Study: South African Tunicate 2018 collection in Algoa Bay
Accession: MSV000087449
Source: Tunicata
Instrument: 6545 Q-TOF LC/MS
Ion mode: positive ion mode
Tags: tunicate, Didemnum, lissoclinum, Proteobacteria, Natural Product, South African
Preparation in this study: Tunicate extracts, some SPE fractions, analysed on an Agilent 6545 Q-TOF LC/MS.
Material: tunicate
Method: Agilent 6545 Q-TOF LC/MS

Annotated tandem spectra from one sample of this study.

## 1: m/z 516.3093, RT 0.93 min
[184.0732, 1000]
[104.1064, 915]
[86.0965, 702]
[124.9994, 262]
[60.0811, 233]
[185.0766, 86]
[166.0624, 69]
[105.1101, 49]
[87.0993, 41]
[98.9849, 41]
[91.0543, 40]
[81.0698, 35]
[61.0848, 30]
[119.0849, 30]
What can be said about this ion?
lysophosphatidylcholine; LPC 18:4; C26H46NO7P; [M+H]+.
Peaks: m/z 60.0811 C3H10N+; m/z 86.0965 C5H12N+; m/z 98.9849 H4O4P+; m/z 104.1064 C5H14NO+; m/z 124.9994 C2H6O4P+; m/z 166.0624 C5H13NO3P+; m/z 184.0732 C5H15NO4P+

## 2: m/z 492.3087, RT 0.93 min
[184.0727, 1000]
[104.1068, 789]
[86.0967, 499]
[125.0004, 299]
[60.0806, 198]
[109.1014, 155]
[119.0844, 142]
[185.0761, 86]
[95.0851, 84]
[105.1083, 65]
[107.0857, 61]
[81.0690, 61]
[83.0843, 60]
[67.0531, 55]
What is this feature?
Level 3: LPC 16:2 | C24H46NO7P | [M+H]+.
Peaks: m/z 60.0806 C3H10N+; m/z 67.0531 C5H7+; m/z 81.0690 C6H9+; m/z 86.0967 C5H12N+; m/z 95.0851 C7H11+; m/z 104.1068 C5H14NO+; m/z 107.0857 C8H11+; m/z 109.1014 C8H13+; m/z 119.0844 C9H11+; m/z 125.0004 C2H6O4P+; m/z 184.0727 C5H15NO4P+

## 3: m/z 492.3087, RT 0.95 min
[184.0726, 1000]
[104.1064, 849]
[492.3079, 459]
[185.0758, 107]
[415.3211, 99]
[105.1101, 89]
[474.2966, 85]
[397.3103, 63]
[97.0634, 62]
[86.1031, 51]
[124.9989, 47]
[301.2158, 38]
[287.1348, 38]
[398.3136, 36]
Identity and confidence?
[M+H]+ of LPC 16:2, C24H46NO7P (rule-based lipid annotation).
Peaks: m/z 104.1064 C5H14NO+; m/z 124.9989 C2H6O4P+; m/z 184.0726 C5H15NO4P+; m/z 474.2966 C24H45NO6P+ (H2O lost); m/z 492.3079 precursor

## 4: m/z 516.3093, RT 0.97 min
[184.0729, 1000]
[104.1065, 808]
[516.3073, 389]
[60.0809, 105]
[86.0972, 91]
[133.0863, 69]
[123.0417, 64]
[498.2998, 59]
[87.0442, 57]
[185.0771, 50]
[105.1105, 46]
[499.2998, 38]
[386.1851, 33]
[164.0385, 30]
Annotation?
[M+H]+ of LPC 18:4, C26H46NO7P (rule-based lipid annotation).
Peaks: m/z 60.0809 C3H10N+; m/z 87.0442 C4H7O2+; m/z 104.1065 C5H14NO+; m/z 184.0729 C5H15NO4P+; m/z 516.3073 precursor

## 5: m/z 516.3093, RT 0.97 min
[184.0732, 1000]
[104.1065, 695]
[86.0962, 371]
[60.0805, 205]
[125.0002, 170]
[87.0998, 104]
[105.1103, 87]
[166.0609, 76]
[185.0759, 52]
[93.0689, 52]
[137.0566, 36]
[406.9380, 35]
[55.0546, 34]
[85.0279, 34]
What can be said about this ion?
Lipid: LPC 18:4 (C26H46NO7P, [M+H]+).
Peaks: m/z 60.0805 C3H10N+; m/z 86.0962 C5H12N+; m/z 93.0689 C7H9+; m/z 104.1065 C5H14NO+; m/z 125.0002 C2H6O4P+; m/z 184.0732 C5H15NO4P+

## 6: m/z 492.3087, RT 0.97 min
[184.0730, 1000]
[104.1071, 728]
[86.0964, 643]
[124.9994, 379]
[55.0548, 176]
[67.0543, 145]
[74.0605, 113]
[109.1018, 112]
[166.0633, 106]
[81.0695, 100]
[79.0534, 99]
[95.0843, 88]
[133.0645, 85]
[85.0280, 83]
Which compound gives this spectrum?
Lipid: LPC 16:2 (C24H46NO7P, [M+H]+). The chain is known only by its carbons and double bonds.
Peaks: m/z 55.0548 C4H7+; m/z 67.0543 C5H7+; m/z 74.0605 C3H8NO+; m/z 79.0534 C6H7+; m/z 81.0695 C6H9+; m/z 85.0280 C4H5O2+; m/z 86.0964 C5H12N+; m/z 95.0843 C7H11+; m/z 104.1071 C5H14NO+; m/z 109.1018 C8H13+; m/z 124.9994 C2H6O4P+; m/z 133.0645 C9H9O+; m/z 166.0633 C5H13NO3P+; m/z 184.0730 C5H15NO4P+

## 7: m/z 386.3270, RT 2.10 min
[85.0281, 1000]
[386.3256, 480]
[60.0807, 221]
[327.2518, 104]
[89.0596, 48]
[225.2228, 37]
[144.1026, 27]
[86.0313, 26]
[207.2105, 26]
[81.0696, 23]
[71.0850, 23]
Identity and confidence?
CAR 15:0, C22H43NO4, [M+H]+; acylcarnitine by its class-specific fragments. Branching and the place of the chain on the backbone are not determined.
Peaks: m/z 60.0807 C3H10N+; m/z 85.0281 C4H5O2+; m/z 327.2518 C19H35O4+ (C3H9N lost); m/z 386.3256 precursor

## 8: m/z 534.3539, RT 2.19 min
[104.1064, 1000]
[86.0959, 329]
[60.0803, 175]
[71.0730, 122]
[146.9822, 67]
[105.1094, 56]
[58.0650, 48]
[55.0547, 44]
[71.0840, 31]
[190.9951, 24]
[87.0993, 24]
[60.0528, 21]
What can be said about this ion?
Likely formula C25H54NO7P ([M+Na]+, ion C25H54NNaO7P+). Estimated probability 0.91.
Peaks: m/z 55.0547 C4H7+; m/z 58.0650 C3H8N+; m/z 60.0803 C3H10N+; m/z 86.0959 C5H12N+; m/z 104.1064 C5H14NO+; m/z 146.9822 C2H5NaO4P+
Structure candidates for C25H54NO7P [M+Na]+, most likely first: 1-O-(2-methoxyhexadecyl)-glycerol-3-phosphocholine, CCCCCCCCCCCCCCC(COCC(O)COP(=O)([O-])OCC[N+](C)(C)C)OC (0.48); CCCCCCCCCCCCCCC(O)COCC(COP(=O)([O-])OCC[N+](C)(C)C)OC (0.05); CCCCCCCCCCCCCCCC(C)(O)OCC(O)COP(=O)([O-])OCC[N+](C)(C)C (0.03); other (0.44)

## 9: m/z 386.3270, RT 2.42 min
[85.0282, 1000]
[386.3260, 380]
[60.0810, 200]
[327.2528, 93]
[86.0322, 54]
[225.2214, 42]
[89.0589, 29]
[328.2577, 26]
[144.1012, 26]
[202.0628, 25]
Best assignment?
Level 3: CAR 15:0 | C22H43NO4 | [M+H]+.
Peaks: m/z 60.0810 C3H10N+; m/z 85.0282 C4H5O2+; m/z 225.2214 C15H29O+; m/z 327.2528 C19H35O4+ (C3H9N lost); m/z 386.3260 precursor

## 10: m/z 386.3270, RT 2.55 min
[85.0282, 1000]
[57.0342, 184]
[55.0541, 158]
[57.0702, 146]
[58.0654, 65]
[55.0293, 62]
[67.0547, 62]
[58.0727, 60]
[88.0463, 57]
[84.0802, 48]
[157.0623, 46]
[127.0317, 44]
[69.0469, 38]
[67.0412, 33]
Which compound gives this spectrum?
The ion is C22H44NO4+. Class: Fatty Acyls. Estimated probability 0.99.
Peaks: m/z 55.0541 C4H7+; m/z 57.0342 C3H5O+; m/z 57.0702 C4H9+; m/z 58.0654 C3H8N+; m/z 67.0547 C5H7+; m/z 84.0802 C5H10N+; m/z 85.0282 C4H5O2+

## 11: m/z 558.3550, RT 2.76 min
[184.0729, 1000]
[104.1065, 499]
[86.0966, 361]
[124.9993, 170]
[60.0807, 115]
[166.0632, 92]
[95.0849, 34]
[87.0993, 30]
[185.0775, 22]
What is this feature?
lysophosphatidylcholine; LPC 21:4; C29H52NO7P; [M+H]+.
Peaks: m/z 60.0807 C3H10N+; m/z 86.0966 C5H12N+; m/z 104.1065 C5H14NO+; m/z 124.9993 C2H6O4P+; m/z 166.0632 C5H13NO3P+; m/z 184.0729 C5H15NO4P+

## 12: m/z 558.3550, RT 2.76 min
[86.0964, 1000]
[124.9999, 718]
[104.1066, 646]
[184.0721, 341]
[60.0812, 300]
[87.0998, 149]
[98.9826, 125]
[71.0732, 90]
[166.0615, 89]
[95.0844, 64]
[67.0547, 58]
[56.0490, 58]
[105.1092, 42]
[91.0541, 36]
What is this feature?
[M+H]+ of LPC 21:4, C29H52NO7P (rule-based lipid annotation).
Peaks: m/z 56.0490 C3H6N+; m/z 60.0812 C3H10N+; m/z 67.0547 C5H7+; m/z 86.0964 C5H12N+; m/z 95.0844 C7H11+; m/z 104.1066 C5H14NO+; m/z 124.9999 C2H6O4P+; m/z 166.0615 C5H13NO3P+; m/z 184.0721 C5H15NO4P+

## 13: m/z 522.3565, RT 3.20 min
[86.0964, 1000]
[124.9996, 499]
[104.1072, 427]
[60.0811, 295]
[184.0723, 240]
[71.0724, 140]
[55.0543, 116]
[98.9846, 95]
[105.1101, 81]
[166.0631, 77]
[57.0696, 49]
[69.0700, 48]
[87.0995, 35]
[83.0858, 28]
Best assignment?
Level 3: C26H53NO7P | [M]+ | LPC 18:1 or isomer.
Peaks: m/z 55.0543 C4H7+; m/z 57.0696 C4H9+; m/z 60.0811 C3H10N+; m/z 69.0700 C5H9+; m/z 83.0858 C6H11+; m/z 86.0964 C5H12N+; m/z 98.9846 H4O4P+; m/z 104.1072 C5H14NO+; m/z 124.9996 C2H6O4P+; m/z 166.0631 C5H13NO3P+; m/z 184.0723 C5H15NO4P+

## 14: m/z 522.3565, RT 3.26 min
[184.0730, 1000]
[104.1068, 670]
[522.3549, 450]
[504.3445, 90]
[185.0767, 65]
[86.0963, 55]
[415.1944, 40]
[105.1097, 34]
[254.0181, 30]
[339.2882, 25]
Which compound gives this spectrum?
[M+H]+ of LPC 18:1, C26H52NO7P (rule-based lipid annotation).
Peaks: m/z 86.0963 C5H12N+; m/z 104.1068 C5H14NO+; m/z 184.0730 C5H15NO4P+; m/z 504.3445 C26H51NO6P+ (H2O lost); m/z 522.3549 precursor

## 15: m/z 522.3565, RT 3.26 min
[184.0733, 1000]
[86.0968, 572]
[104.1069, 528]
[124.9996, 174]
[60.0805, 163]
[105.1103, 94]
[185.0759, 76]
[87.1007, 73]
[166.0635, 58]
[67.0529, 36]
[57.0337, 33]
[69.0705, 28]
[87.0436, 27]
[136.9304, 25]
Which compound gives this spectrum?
LPC 18:1, C26H52NO7P, [M+H]+; lysophosphatidylcholine by its class-specific fragments. Double-bond position and branching are not determined.
Peaks: m/z 60.0805 C3H10N+; m/z 86.0968 C5H12N+; m/z 104.1069 C5H14NO+; m/z 124.9996 C2H6O4P+; m/z 184.0733 C5H15NO4P+

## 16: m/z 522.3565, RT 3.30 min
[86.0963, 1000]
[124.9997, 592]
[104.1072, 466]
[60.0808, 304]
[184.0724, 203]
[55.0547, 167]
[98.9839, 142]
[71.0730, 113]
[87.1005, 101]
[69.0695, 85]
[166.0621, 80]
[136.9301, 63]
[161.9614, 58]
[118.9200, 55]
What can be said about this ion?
[M]+ of C26H53NO7P. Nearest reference: LPC 18:1; the fit is partial.
Peaks: m/z 55.0547 C4H7+; m/z 60.0808 C3H10N+; m/z 69.0695 C5H9+; m/z 86.0963 C5H12N+; m/z 98.9839 H4O4P+; m/z 104.1072 C5H14NO+; m/z 124.9997 C2H6O4P+; m/z 166.0621 C5H13NO3P+; m/z 184.0724 C5H15NO4P+

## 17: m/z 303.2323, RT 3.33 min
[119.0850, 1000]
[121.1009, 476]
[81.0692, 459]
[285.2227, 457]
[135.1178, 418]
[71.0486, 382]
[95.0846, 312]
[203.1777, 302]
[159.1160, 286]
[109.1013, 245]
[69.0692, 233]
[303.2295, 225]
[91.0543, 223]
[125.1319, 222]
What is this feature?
The ion is C20H31O2+. Estimated probability 1.00.
Peaks: m/z 69.0692 C5H9+; m/z 71.0486 C4H7O+; m/z 81.0692 C6H9+; m/z 91.0543 C7H7+; m/z 95.0846 C7H11+; m/z 109.1013 C8H13+; m/z 119.0850 C9H11+; m/z 121.1009 C9H13+; m/z 125.1319 C9H17+; m/z 159.1160 C12H15+; m/z 203.1777 C15H23+; m/z 303.2295 precursor

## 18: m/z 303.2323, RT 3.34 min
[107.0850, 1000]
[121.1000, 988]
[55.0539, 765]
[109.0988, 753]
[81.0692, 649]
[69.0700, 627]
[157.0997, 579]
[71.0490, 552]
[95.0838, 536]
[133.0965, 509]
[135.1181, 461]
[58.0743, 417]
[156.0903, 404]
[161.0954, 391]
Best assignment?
The ion is C20H31O2+. Estimated probability 1.00.
Peaks: m/z 55.0539 C4H7+; m/z 69.0700 C5H9+; m/z 71.0490 C4H7O+; m/z 81.0692 C6H9+; m/z 107.0850 C8H11+; m/z 121.1000 C9H13+; m/z 161.0954 C11H13O+
Structure candidates for C20H30O2 [M+H]+, most likely first: Norethandrolone, CCC1(O)CCC2C3CCC4=CC(=O)CCC4C3CCC21C (0.10); Mibolerone, CC1CC2=CC(=O)CCC2C2CCC3(C)C(CCC3(C)O)C12 (0.05); other (0.85)

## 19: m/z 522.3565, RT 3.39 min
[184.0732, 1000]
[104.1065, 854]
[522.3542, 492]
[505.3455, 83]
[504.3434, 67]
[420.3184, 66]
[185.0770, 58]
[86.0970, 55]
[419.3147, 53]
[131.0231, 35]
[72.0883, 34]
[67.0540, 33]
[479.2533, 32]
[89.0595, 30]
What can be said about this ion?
[M+H]+ of LPC 18:1, C26H52NO7P (rule-based lipid annotation).
Peaks: m/z 86.0970 C5H12N+; m/z 104.1065 C5H14NO+; m/z 184.0732 C5H15NO4P+; m/z 419.3147 C26H43O4+; m/z 504.3434 C26H51NO6P+ (H2O lost); m/z 522.3542 precursor

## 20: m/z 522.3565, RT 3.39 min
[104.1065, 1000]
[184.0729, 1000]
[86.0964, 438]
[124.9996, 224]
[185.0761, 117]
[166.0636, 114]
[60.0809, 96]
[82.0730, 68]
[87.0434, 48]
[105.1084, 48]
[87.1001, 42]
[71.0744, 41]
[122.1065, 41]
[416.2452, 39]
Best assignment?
Fragments are those of a lysophosphatidylcholine. Mass fits LPC 18:1, C26H52NO7P, as [M+H]+.
Peaks: m/z 60.0809 C3H10N+; m/z 86.0964 C5H12N+; m/z 87.0434 C4H7O2+; m/z 104.1065 C5H14NO+; m/z 124.9996 C2H6O4P+; m/z 184.0729 C5H15NO4P+

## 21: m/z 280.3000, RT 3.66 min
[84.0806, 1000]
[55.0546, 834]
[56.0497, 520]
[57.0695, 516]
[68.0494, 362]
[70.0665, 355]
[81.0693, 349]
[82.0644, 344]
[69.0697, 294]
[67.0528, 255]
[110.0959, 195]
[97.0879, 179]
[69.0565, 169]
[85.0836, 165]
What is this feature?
Likely formula C19H37N ([M+H]+, ion C19H38N+). Estimated probability 0.92.
Peaks: m/z 55.0546 C4H7+; m/z 56.0497 C3H6N+; m/z 57.0695 C4H9+; m/z 68.0494 C4H6N+; m/z 69.0697 C5H9+; m/z 81.0693 C6H9+; m/z 82.0644 C5H8N+; m/z 84.0806 C5H10N+; m/z 110.0959 C7H12N+

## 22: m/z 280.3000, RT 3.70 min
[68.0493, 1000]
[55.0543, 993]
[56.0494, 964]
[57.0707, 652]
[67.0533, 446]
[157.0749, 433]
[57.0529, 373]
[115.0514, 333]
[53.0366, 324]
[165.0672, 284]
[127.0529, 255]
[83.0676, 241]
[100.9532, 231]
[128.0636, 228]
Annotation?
The ion is C19H38N+. Estimated probability 0.95.
Peaks: m/z 55.0543 C4H7+; m/z 56.0494 C3H6N+; m/z 57.0707 C4H9+; m/z 67.0533 C5H7+; m/z 68.0493 C4H6N+

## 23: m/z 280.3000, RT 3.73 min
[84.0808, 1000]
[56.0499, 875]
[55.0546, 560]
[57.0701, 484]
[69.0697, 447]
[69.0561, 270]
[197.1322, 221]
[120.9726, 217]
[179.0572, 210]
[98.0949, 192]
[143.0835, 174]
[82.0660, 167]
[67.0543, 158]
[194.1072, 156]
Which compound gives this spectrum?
The ion is C19H38N+. Estimated probability 0.99.
Peaks: m/z 55.0546 C4H7+; m/z 56.0499 C3H6N+; m/z 57.0701 C4H9+; m/z 67.0543 C5H7+; m/z 69.0697 C5H9+; m/z 84.0808 C5H10N+

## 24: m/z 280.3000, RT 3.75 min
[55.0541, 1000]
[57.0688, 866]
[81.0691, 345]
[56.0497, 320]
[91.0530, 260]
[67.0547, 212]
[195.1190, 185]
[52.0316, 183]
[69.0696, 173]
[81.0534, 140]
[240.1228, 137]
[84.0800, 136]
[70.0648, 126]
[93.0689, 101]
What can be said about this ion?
The ion is C19H38N+. Estimated probability 0.99.
Peaks: m/z 55.0541 C4H7+; m/z 56.0497 C3H6N+; m/z 57.0688 C4H9+; m/z 67.0547 C5H7+; m/z 69.0696 C5H9+; m/z 70.0648 C4H8N+; m/z 81.0691 C6H9+; m/z 84.0800 C5H10N+; m/z 93.0689 C7H9+

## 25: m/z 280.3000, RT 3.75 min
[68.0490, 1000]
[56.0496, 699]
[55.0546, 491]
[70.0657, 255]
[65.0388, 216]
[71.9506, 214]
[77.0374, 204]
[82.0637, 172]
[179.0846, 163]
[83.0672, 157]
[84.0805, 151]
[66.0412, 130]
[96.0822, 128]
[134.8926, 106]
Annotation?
The ion is C19H38N+. Estimated probability 0.98.
Peaks: m/z 55.0546 C4H7+; m/z 56.0496 C3H6N+; m/z 65.0388 C5H5+; m/z 68.0490 C4H6N+; m/z 70.0657 C4H8N+; m/z 84.0805 C5H10N+

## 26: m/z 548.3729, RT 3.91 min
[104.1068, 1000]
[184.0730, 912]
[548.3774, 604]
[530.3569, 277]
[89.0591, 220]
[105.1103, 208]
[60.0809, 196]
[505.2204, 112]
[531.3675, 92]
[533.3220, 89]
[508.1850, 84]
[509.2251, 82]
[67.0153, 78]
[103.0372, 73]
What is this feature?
[M+H]+ of LPC 20:2, C28H54NO7P (rule-based lipid annotation).
Peaks: m/z 60.0809 C3H10N+; m/z 104.1068 C5H14NO+; m/z 184.0730 C5H15NO4P+; m/z 530.3569 C28H53NO6P+ (H2O lost)

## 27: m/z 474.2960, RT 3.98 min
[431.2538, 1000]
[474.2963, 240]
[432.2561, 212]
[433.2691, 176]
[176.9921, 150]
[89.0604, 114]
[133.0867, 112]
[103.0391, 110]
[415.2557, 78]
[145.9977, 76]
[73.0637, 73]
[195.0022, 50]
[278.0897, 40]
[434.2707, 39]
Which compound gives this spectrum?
The ion is C22H46NNaO6P+. Estimated probability 0.98.
Peaks: m/z 73.0637 C4H9O+; m/z 103.0391 C4H7O3+; m/z 145.9977 C2H6NNaO3P+; m/z 176.9921 C3H7NaO5P+; m/z 195.0022 C3H9NaO6P+; m/z 415.2557 C20H41NaO5P+ (C2H5NO lost); m/z 431.2538 C20H41NaO6P+ (C2H5N lost); m/z 474.2963 precursor

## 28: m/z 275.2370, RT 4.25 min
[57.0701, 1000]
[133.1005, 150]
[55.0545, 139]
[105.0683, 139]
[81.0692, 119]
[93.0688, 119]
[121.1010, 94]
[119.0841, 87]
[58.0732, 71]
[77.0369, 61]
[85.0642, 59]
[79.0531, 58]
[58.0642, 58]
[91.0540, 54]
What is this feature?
The ion is C19H31O+. Estimated probability 0.98.
Peaks: m/z 55.0545 C4H7+; m/z 57.0701 C4H9+; m/z 79.0531 C6H7+; m/z 81.0692 C6H9+; m/z 85.0642 C5H9O+; m/z 91.0540 C7H7+; m/z 93.0688 C7H9+; m/z 121.1010 C9H13+; m/z 133.1005 C10H13+

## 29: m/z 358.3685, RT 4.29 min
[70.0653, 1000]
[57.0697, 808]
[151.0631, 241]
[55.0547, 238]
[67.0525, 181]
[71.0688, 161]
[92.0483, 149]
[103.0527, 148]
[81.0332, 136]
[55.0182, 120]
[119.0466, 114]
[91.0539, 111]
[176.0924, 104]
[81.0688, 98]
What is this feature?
The ion is C22H48NO2+. Estimated probability 0.96.
Peaks: m/z 55.0182 C3H3O+; m/z 55.0547 C4H7+; m/z 57.0697 C4H9+; m/z 81.0688 C6H9+

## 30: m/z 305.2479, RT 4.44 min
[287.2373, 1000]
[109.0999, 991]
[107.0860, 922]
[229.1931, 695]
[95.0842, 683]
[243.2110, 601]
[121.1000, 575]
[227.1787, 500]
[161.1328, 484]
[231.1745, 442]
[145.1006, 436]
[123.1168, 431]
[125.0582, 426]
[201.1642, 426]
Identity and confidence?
The ion is C20H33O2+. Estimated probability 1.00.
Peaks: m/z 107.0860 C8H11+; m/z 109.0999 C8H13+; m/z 121.1000 C9H13+; m/z 123.1168 C9H15+; m/z 145.1006 C11H13+; m/z 161.1328 C12H17+; m/z 201.1642 C15H21+; m/z 227.1787 C17H23+ (C3H10O2 lost); m/z 231.1745 C16H23O+ (C4H10O lost); m/z 243.2110 C18H27+ (C2H6O2 lost); m/z 287.2373 C20H31O+ (H2O lost)
